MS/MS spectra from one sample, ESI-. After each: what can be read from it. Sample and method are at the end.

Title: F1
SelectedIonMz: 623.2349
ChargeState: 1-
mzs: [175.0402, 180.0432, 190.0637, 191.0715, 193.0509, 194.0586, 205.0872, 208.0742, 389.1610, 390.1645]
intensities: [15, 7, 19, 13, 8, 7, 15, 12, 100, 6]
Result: Ion C30H39O14-, likely [M-H]- of C30H40O14; structure open. Class: Lignan glycosides. Confidence 0.95. Collision energy 27.5.
Peaks: 175.0402 = C10H7O3-; 190.0637 = C11H10O3-•; 191.0715 = C11H11O3-; 193.0509 = C10H9O4-; 205.0872 = C12H13O3-; 208.0742 = C11H12O4-•; 389.1610 = C21H25O7-

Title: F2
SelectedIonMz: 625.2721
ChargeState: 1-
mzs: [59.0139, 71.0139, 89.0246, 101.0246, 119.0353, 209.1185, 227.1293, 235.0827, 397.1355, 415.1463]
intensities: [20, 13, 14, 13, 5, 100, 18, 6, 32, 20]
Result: Composition C27H45O16-; not identified further. Confidence 0.98. Collision energy 27.5.
Peaks: 59.0139 = C2H3O2-; 71.0139 = C3H3O2-; 89.0246 = C3H5O3-; 101.0246 = C4H5O3-; 119.0353 = C4H7O4-; 209.1185 = C12H17O3-; 227.1293 = C12H19O4-; 235.0827 = C9H15O7-; 397.1355 = C15H25O12-; 415.1463 = C15H27O13-

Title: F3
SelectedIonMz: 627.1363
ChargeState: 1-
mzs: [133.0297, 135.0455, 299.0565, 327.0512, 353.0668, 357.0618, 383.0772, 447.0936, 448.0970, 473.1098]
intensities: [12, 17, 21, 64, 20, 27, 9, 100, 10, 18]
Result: Ion C30H27O15-, likely [M-H]- of C30H28O15; structure open. Confidence 0.98. Collision energy 27.5.
Peaks: 133.0297 = C8H5O2-; 135.0455 = C8H7O2-; 299.0565 = C16H11O6-; 327.0512 = C17H11O7-; 353.0668 = C19H13O7-; 357.0618 = C18H13O8-; 383.0772 = C20H15O8-; 447.0936 = C21H19O11-; 473.1098 = C23H21O11-
Chance of each structure for C30H28O15 [M-H]-: O=C(CC(O)c1ccc(O)c(O)c1)OC1C(c2c(O)cc(O)c3c(=O)cc(-c4ccc(O)c(O)c4)oc23)OC(CO)C(O)C1O (in silico) (13%); none of these (87%)

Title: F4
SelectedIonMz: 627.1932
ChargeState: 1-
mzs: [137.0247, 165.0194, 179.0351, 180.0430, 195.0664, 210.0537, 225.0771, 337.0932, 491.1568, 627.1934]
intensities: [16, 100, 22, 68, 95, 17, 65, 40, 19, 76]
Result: Composition C28H35O16-; not identified further. Confidence 0.97. Collision energy 27.5.
Peaks: 137.0247 = C7H5O3-; 165.0194 = C8H5O4-; 179.0351 = C9H7O4-; 180.0430 = C9H8O4-•; 195.0664 = C10H11O4-; 210.0537 = C10H10O5-•; 225.0771 = C11H13O5-; 337.0932 = C16H17O8-; 491.1568 = C24H27O11-; 627.1934 = C28H35O16- precursor

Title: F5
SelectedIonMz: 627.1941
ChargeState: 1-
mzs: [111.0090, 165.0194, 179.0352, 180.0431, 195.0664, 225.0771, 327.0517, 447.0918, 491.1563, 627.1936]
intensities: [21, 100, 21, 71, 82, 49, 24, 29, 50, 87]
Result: Composition C28H35O16-; not identified further. Confidence 0.97. Collision energy 27.5.
Peaks: 111.0090 = C5H3O3-; 165.0194 = C8H5O4-; 179.0352 = C9H7O4-; 180.0431 = C9H8O4-•; 195.0664 = C10H11O4-; 225.0771 = C11H13O5-; 327.0517 = C17H11O7-; 491.1563 = C24H27O11-; 627.1936 = C28H35O16- precursor

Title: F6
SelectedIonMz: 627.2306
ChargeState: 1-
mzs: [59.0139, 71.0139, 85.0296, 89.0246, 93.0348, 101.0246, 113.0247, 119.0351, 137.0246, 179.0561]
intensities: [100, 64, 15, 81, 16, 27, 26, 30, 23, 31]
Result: Level 3: related to the [M+HCOO]- ion of Tanegoside (Not validated), COc1cc(C2OCC(C(OC3OC(CO)C(O)C(O)C3O)c3ccc(O)c(OC)c3)C2CO)ccc1O, with +C2H4O (+44.0262 Da). So [M+HCOO]- of C28H38O13. The scaffold is a hypothesis. Collision energy 27.5.
Peaks: 59.0139 = C2H3O2-; 71.0139 = C3H3O2-; 85.0296 = C4H5O2-; 89.0246 = C3H5O3-; 101.0246 = C4H5O3-; 113.0247 = C5H5O3-; 119.0351 = C4H7O4-; 179.0561 = C6H11O6-

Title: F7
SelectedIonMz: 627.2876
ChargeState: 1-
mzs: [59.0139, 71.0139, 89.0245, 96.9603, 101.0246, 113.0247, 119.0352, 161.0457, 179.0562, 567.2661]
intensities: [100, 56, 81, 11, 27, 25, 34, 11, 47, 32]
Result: Ion C27H47O16-, likely [M+CH3COO]- of C25H44O14; structure open. Confidence 0.75. Collision energy 27.5.
Peaks: 59.0139 = C2H3O2-; 71.0139 = C3H3O2-; 89.0245 = C3H5O3-; 101.0246 = C4H5O3-; 113.0247 = C5H5O3-; 119.0352 = C4H7O4-; 161.0457 = C6H9O5-; 179.0562 = C6H11O6-; 567.2661 = C25H43O14-

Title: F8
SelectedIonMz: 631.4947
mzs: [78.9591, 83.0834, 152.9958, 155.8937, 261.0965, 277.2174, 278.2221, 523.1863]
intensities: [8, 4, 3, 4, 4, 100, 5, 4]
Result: No annotation. Collision energy 27.5.

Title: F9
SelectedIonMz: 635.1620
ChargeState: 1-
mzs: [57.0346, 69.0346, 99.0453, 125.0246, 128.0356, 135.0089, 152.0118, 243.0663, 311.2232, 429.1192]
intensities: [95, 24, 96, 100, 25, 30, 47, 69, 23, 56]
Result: Ion C29H31O16-, likely [M-H]- of C29H32O16; structure open. Confidence 0.95. Collision energy 27.5.
Peaks: 57.0346 = C3H5O-; 69.0346 = C4H5O-; 99.0453 = C5H7O2-; 125.0246 = C6H5O3-; 152.0118 = C7H4O4-•; 243.0663 = C14H11O4-; 429.1192 = C22H21O9-

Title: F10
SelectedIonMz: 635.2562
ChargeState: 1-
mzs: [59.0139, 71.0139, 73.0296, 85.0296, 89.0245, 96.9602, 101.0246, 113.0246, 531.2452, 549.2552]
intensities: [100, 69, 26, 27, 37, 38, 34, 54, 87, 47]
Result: Composition C28H43O16-; not identified further. Confidence 0.98. Collision energy 27.5.
Peaks: 59.0139 = C2H3O2-; 71.0139 = C3H3O2-; 73.0296 = C3H5O2-; 85.0296 = C4H5O2-; 89.0245 = C3H5O3-; 101.0246 = C4H5O3-; 113.0246 = C5H5O3-; 531.2452 = C25H39O12-; 549.2552 = C25H41O13-

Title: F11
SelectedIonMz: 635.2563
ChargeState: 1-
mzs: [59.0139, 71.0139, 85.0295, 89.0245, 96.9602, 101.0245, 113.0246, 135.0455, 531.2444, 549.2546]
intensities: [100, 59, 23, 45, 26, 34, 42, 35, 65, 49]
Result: Ion C28H43O16-, likely [M-H]- of C28H44O16; structure open. Confidence 0.91. Collision energy 27.5.
Peaks: 59.0139 = C2H3O2-; 71.0139 = C3H3O2-; 85.0295 = C4H5O2-; 89.0245 = C3H5O3-; 101.0245 = C4H5O3-; 113.0246 = C5H5O3-; 135.0455 = C8H7O2-; 531.2444 = C25H39O12-

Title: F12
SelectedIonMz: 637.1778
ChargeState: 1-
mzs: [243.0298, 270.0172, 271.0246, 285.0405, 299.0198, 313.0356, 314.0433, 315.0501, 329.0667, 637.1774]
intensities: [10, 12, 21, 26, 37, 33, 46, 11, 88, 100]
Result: Ion C29H33O16-, likely [M-H]- of C29H34O16; structure open. Class: Flavonoids. Confidence 0.99. Collision energy 27.5.
Peaks: 243.0298 = C13H7O5-; 285.0405 = C15H9O6-; 313.0356 = C16H9O7-; 314.0433 = C16H10O7-•; 329.0667 = C17H13O7-; 637.1774 = C29H33O16- precursor

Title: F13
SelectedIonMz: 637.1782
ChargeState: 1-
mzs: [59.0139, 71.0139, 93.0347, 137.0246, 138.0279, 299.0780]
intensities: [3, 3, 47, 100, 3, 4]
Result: Ion C29H33O16-, likely [M-H]- of C29H34O16; structure open. Confidence 0.98. Collision energy 27.5.
Peaks: 93.0347 = C6H5O-; 137.0246 = C7H5O3-

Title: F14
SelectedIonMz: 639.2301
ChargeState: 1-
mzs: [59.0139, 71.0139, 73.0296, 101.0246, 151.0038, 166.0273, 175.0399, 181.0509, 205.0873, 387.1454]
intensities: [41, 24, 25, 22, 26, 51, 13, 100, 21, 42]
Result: Composition C30H39O15-; not identified further. Confidence 1.00. Collision energy 27.5.
Peaks: 59.0139 = C2H3O2-; 71.0139 = C3H3O2-; 73.0296 = C3H5O2-; 101.0246 = C4H5O3-; 166.0273 = C8H6O4-•; 175.0399 = C10H7O3-; 181.0509 = C9H9O4-; 205.0873 = C12H13O3-; 387.1454 = C21H23O7-

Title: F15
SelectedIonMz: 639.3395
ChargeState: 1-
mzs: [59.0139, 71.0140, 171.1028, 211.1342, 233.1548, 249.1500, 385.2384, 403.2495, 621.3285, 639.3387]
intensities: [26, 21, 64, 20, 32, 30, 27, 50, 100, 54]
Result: Best ion formula, uncertain: C33H51O12-. Confidence 0.63. Collision energy 27.5.
Peaks: 59.0139 = C2H3O2-; 71.0140 = C3H3O2-; 171.1028 = C9H15O3-; 211.1342 = C12H19O3-; 233.1548 = C15H21O2-; 249.1500 = C15H21O3-; 385.2384 = C24H33O4-; 403.2495 = C24H35O5-; 621.3285 = C33H49O11-; 639.3387 = C33H51O12- precursor

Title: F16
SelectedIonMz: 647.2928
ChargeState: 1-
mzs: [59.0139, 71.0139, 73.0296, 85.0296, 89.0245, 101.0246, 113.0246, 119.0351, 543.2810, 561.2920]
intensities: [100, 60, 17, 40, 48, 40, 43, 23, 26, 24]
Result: Composition C30H47O15-; not identified further. Confidence 0.95. Collision energy 27.5.
Peaks: 59.0139 = C2H3O2-; 71.0139 = C3H3O2-; 73.0296 = C3H5O2-; 85.0296 = C4H5O2-; 89.0245 = C3H5O3-; 101.0246 = C4H5O3-; 113.0246 = C5H5O3-; 119.0351 = C4H7O4-; 543.2810 = C27H43O11-; 561.2920 = C27H45O12-

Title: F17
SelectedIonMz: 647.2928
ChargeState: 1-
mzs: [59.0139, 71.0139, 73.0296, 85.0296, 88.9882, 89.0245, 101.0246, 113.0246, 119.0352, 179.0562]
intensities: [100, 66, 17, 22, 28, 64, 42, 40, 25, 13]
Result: Composition C30H47O15-; not identified further. Confidence 0.95. Collision energy 27.5.
Peaks: 59.0139 = C2H3O2-; 71.0139 = C3H3O2-; 73.0296 = C3H5O2-; 85.0296 = C4H5O2-; 88.9882 = C2HO4-; 89.0245 = C3H5O3-; 101.0246 = C4H5O3-; 113.0246 = C5H5O3-; 119.0352 = C4H7O4-; 179.0562 = C6H11O6-

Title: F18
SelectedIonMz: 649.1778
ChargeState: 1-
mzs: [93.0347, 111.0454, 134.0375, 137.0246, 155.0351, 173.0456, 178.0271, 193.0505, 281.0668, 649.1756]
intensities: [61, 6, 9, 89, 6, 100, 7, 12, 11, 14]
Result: Ion C30H33O16-, likely [M-H]- of C30H34O16; structure open. Confidence 0.97. Collision energy 27.5.
Peaks: 93.0347 = C6H5O-; 111.0454 = C6H7O2-; 137.0246 = C7H5O3-; 155.0351 = C7H7O4-; 173.0456 = C7H9O5-; 193.0505 = C10H9O4-; 281.0668 = C13H13O7-; 649.1756 = C30H33O16- precursor

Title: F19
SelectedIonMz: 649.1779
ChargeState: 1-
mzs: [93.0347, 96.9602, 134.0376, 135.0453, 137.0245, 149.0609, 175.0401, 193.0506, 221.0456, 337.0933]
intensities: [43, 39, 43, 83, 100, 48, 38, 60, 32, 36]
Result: Best formula C30H34O16 as [M-H]-; not identified further. Collision energy 27.5.
Peaks: 93.0347 = C6H5O-; 134.0376 = C8H6O2-•; 135.0453 = C8H7O2-; 137.0245 = C7H5O3-; 149.0609 = C9H9O2-; 175.0401 = C10H7O3-; 193.0506 = C10H9O4-; 221.0456 = C11H9O5-; 337.0933 = C16H17O8-

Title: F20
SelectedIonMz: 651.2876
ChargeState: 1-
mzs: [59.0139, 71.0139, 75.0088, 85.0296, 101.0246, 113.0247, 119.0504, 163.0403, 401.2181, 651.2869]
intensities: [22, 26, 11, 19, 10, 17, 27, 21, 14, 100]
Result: Composition C29H47O16-; not identified further. Confidence 0.98. Collision energy 27.5.
Peaks: 59.0139 = C2H3O2-; 71.0139 = C3H3O2-; 75.0088 = C2H3O3-; 85.0296 = C4H5O2-; 101.0246 = C4H5O3-; 113.0247 = C5H5O3-; 119.0504 = C8H7O-; 163.0403 = C9H7O3-; 401.2181 = C20H33O8-; 651.2869 = C29H47O16- precursor

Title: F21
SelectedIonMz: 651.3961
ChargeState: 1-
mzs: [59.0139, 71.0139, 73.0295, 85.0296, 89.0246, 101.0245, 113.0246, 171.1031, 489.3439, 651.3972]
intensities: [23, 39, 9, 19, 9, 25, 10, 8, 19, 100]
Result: Ion C32H59O13-, likely [M-H]- of C32H60O13; structure open. Confidence 0.98. Collision energy 27.5.
Peaks: 59.0139 = C2H3O2-; 71.0139 = C3H3O2-; 73.0295 = C3H5O2-; 85.0296 = C4H5O2-; 89.0246 = C3H5O3-; 101.0245 = C4H5O3-; 113.0246 = C5H5O3-; 171.1031 = C9H15O3-; 489.3439 = C26H49O8-; 651.3972 = C32H59O13- precursor

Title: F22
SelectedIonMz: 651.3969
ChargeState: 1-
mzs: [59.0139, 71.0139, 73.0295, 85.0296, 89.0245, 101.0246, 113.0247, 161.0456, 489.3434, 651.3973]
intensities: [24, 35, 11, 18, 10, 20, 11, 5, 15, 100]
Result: Ion C32H59O13-, likely [M-H]- of C32H60O13; structure open. Confidence 0.99. Collision energy 27.5.
Peaks: 59.0139 = C2H3O2-; 71.0139 = C3H3O2-; 73.0295 = C3H5O2-; 85.0296 = C4H5O2-; 89.0245 = C3H5O3-; 101.0246 = C4H5O3-; 113.0247 = C5H5O3-; 161.0456 = C6H9O5-; 489.3434 = C26H49O8-; 651.3973 = C32H59O13- precursor

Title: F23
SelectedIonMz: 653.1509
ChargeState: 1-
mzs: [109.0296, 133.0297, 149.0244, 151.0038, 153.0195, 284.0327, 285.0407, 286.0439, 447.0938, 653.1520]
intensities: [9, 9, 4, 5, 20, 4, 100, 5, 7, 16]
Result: Ion C32H29O15-, likely [M-H]- of C32H30O15; structure open. Class: Flavonoids. Confidence 0.95. Collision energy 27.5.
Peaks: 109.0296 = C6H5O2-; 133.0297 = C8H5O2-; 149.0244 = C8H5O3-; 153.0195 = C7H5O4-; 285.0407 = C15H9O6-; 447.0938 = C21H19O11-; 653.1520 = C32H29O15- precursor
Chance of each structure for C32H30O15 [M-H]-: COc1cc(C=CC(=O)OCC2OC(Oc3cc(O)c4c(=O)cc(-c5ccc(O)c(O)c5)oc4c3)C(O)C(O)C2O)cc(OC)c1O (in silico) (9%); COc1cc(C=CC(=O)OC2C(Oc3cc(O)c4c(=O)cc(-c5ccc(O)c(O)c5)oc4c3)OC(CO)C(O)C2O)cc(OC)c1O (in silico) (4%); none of these (87%)

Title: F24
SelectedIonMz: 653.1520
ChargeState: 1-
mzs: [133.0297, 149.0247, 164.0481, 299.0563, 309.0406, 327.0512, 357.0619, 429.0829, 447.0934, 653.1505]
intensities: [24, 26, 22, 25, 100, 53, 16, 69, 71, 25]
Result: Ion C32H29O15-, likely [M-H]- of C32H30O15; structure open. Class: Flavonoids. Confidence 1.00. Collision energy 27.5.
Peaks: 133.0297 = C8H5O2-; 149.0247 = C8H5O3-; 164.0481 = C9H8O3-•; 299.0563 = C16H11O6-; 309.0406 = C17H9O6-; 327.0512 = C17H11O7-; 357.0619 = C18H13O8-; 429.0829 = C21H17O10-; 447.0934 = C21H19O11-; 653.1505 = C32H29O15- precursor
Chance of each structure for C32H30O15 [M-H]-: COc1cc(C=CC(=O)OC2C(c3c(O)cc(O)c4c(=O)cc(-c5ccc(O)c(O)c5)oc34)OC(CO)C(O)C2O)cc(OC)c1O (in silico) (12%); COc1cc(C=CC(=O)OC2C(c3c(O)cc4oc(-c5ccc(O)c(O)c5)cc(=O)c4c3O)OC(CO)C(O)C2O)cc(OC)c1O (in silico) (10%); none of these (78%)

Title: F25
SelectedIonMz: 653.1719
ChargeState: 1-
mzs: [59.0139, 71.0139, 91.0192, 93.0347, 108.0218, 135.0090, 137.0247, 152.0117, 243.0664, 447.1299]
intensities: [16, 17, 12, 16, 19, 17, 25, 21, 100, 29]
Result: Ion C29H33O17-, likely [M-H]- of C29H34O17; structure open. Confidence 0.94. Collision energy 27.5.
Peaks: 59.0139 = C2H3O2-; 71.0139 = C3H3O2-; 93.0347 = C6H5O-; 108.0218 = C6H4O2-•; 137.0247 = C7H5O3-; 152.0117 = C7H4O4-•; 243.0664 = C14H11O4-; 447.1299 = C22H23O10-

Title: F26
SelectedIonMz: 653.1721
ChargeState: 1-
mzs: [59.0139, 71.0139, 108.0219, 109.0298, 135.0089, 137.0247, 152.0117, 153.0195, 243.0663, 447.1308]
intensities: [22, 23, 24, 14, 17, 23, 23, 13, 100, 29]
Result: Ion C29H33O17-, likely [M-H]- of C29H34O17; structure open. Confidence 0.93. Collision energy 27.5.
Peaks: 59.0139 = C2H3O2-; 71.0139 = C3H3O2-; 108.0219 = C6H4O2-•; 109.0298 = C6H5O2-; 137.0247 = C7H5O3-; 152.0117 = C7H4O4-•; 153.0195 = C7H5O4-; 243.0663 = C14H11O4-; 447.1308 = C22H23O10-

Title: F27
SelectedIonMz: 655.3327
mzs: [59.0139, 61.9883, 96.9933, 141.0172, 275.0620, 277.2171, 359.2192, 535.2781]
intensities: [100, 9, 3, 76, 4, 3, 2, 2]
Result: Unassigned. Collision energy 27.5.

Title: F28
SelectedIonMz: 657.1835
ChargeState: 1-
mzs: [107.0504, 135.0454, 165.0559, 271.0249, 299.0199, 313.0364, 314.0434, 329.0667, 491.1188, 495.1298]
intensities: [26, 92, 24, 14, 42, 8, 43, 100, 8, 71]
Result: Ion C32H33O15-, likely [M-H]- of C32H34O15; structure open. Confidence 0.98. Collision energy 27.5.
Peaks: 107.0504 = C7H7O-; 135.0454 = C8H7O2-; 165.0559 = C9H9O3-; 313.0364 = C16H9O7-; 314.0434 = C16H10O7-•; 329.0667 = C17H13O7-; 495.1298 = C26H23O10-

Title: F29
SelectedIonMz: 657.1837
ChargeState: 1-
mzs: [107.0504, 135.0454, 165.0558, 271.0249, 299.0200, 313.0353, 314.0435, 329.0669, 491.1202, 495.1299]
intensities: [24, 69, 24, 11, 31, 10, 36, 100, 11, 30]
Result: Ion C32H33O15-, likely [M-H]- of C32H34O15; structure open. Confidence 0.98. Collision energy 27.5.
Peaks: 107.0504 = C7H7O-; 135.0454 = C8H7O2-; 165.0558 = C9H9O3-; 313.0353 = C16H9O7-; 314.0435 = C16H10O7-•; 329.0669 = C17H13O7-; 491.1202 = C23H23O12-; 495.1299 = C26H23O10-

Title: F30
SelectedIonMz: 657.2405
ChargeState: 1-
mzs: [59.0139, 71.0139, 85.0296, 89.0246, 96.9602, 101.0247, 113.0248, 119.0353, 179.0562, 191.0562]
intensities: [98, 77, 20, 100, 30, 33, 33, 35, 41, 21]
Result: Composition C30H41O16-; not identified further. Confidence 0.95. Collision energy 27.5.
Peaks: 59.0139 = C2H3O2-; 71.0139 = C3H3O2-; 85.0296 = C4H5O2-; 89.0246 = C3H5O3-; 101.0247 = C4H5O3-; 113.0248 = C5H5O3-; 119.0353 = C4H7O4-; 179.0562 = C6H11O6-; 191.0562 = C7H11O6-

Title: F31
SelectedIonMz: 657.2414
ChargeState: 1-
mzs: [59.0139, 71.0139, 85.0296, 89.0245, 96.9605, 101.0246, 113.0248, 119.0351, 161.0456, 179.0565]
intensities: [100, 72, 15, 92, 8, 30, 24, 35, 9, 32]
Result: Composition C30H41O16-; not identified further. Confidence 0.95. Collision energy 27.5.
Peaks: 59.0139 = C2H3O2-; 71.0139 = C3H3O2-; 85.0296 = C4H5O2-; 89.0245 = C3H5O3-; 101.0246 = C4H5O3-; 113.0248 = C5H5O3-; 119.0351 = C4H7O4-; 161.0456 = C6H9O5-; 179.0565 = C6H11O6-

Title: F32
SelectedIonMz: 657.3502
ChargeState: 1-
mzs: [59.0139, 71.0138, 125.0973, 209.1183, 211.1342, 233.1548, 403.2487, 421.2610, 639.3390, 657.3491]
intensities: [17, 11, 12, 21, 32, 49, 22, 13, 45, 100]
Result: Best ion formula, uncertain: C33H53O13-. Class: Steroids and steroid derivatives. Confidence 0.81. Collision energy 27.5.
Peaks: 59.0139 = C2H3O2-; 71.0138 = C3H3O2-; 125.0973 = C8H13O-; 209.1183 = C12H17O3-; 211.1342 = C12H19O3-; 233.1548 = C15H21O2-; 403.2487 = C24H35O5-; 421.2610 = C24H37O6-; 639.3390 = C33H51O12-; 657.3491 = C33H53O13- precursor

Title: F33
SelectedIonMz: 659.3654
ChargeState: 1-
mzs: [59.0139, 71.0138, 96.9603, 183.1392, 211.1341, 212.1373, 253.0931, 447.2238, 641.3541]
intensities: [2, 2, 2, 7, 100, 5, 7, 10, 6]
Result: Composition C33H55O13-; not identified further. Confidence 0.97. Collision energy 27.5.
Peaks: 183.1392 = C11H19O2-; 211.1341 = C12H19O3-; 253.0931 = C9H17O8-; 447.2238 = C21H35O10-; 641.3541 = C33H53O12-

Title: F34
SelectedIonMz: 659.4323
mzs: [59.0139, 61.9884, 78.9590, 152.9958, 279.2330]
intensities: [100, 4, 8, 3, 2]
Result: Not annotated. Collision energy 27.5.

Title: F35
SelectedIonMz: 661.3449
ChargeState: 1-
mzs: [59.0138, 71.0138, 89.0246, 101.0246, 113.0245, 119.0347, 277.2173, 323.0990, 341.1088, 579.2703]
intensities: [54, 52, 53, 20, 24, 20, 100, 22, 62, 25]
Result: Composition C32H53O14-; not identified further. Confidence 0.93. Collision energy 27.5.
Peaks: 59.0138 = C2H3O2-; 71.0138 = C3H3O2-; 89.0246 = C3H5O3-; 101.0246 = C4H5O3-; 113.0245 = C5H5O3-; 119.0347 = C4H7O4-; 277.2173 = C18H29O2-; 323.0990 = C12H19O10-; 341.1088 = C12H21O11-

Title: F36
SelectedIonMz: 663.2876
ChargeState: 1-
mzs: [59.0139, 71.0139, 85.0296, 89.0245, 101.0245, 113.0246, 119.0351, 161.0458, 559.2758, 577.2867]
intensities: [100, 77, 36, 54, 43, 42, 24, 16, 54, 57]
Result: Ion C30H47O16-, likely [M-H]- of C30H48O16; structure open. Confidence 0.95. Collision energy 27.5.
Peaks: 59.0139 = C2H3O2-; 71.0139 = C3H3O2-; 85.0296 = C4H5O2-; 89.0245 = C3H5O3-; 101.0245 = C4H5O3-; 113.0246 = C5H5O3-; 119.0351 = C4H7O4-; 161.0458 = C6H9O5-; 559.2758 = C27H43O12-; 577.2867 = C27H45O13-

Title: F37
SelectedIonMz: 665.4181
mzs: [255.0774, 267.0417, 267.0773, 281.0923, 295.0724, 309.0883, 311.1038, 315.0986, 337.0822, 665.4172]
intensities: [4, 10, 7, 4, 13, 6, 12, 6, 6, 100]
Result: No confident match or formula. Collision energy 27.5.

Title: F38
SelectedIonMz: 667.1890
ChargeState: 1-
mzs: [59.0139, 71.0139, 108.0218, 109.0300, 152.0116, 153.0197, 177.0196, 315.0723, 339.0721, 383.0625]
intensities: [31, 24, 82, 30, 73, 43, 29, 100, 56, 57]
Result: Composition C30H35O17-; not identified further. Confidence 0.97. Collision energy 27.5.
Peaks: 59.0139 = C2H3O2-; 71.0139 = C3H3O2-; 108.0218 = C6H4O2-•; 109.0300 = C6H5O2-; 152.0116 = C7H4O4-•; 153.0197 = C7H5O4-; 177.0196 = C9H5O4-; 315.0723 = C13H15O9-; 339.0721 = C15H15O9-; 383.0625 = C16H15O11-

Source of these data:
Study organism: Phyllostachys edulis
MS platform: Q Exactive
Title: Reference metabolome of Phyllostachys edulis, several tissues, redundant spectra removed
